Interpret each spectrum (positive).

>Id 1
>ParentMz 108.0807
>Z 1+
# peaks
41.039(15) <C3H5+ loss of C4H5N>
42.035(13)
55.053(1)
65.039(8) <C5H5+ loss of C2H5N>
66.034(3) <C4H4N+ loss of C3H6>
67.030(2)
67.055(26) <C5H7+ loss of C2H3N>
77.037(4)
79.053(4)
81.056(1)
91.056(1)
92.048(5) <C6H6N+ loss of CH4>
93.059(9)
108.080(100) <C7H10N+ precursor>
$$$$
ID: Ion formula C7H10N+; adduct and structure open. Likely class: Pyridines and derivatives.

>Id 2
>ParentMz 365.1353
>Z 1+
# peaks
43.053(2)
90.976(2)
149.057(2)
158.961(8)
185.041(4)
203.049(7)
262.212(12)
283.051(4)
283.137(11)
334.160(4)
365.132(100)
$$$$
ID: Unknown.

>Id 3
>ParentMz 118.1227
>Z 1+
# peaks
44.050(100) <C2H6N+ loss of C4H10O>
45.034(36) <C2H5O+ loss of C4H11N>
46.065(8) <C2H8N+ loss of C4H8O>
58.065(20) <C3H8N+ loss of C3H8O>
59.073(18)
70.065(5) <C4H8N+ loss of C2H8O>
72.081(81) <C4H10N+ loss of C2H6O>
74.096(30) <C4H12N+ loss of C2H4O>
90.090(2)
100.112(66) <C6H14N+ loss of H2O>
118.122(25) <C6H16NO+ precursor>
$$$$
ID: N,N-Diethylethanolamine, C6H15NO, [M+H]+, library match (level 2). SMILES OCCN(CC)CC Stereochemistry is not determined. Class: Organic nitrogen compounds / Organonitrogen compounds.

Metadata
Sample origin: Homo sapiens
Instrument: 6545 Q-TOF LC/MS
Study: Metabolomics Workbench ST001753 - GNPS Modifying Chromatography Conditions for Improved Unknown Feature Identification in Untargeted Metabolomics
Tags: GNPS
Repository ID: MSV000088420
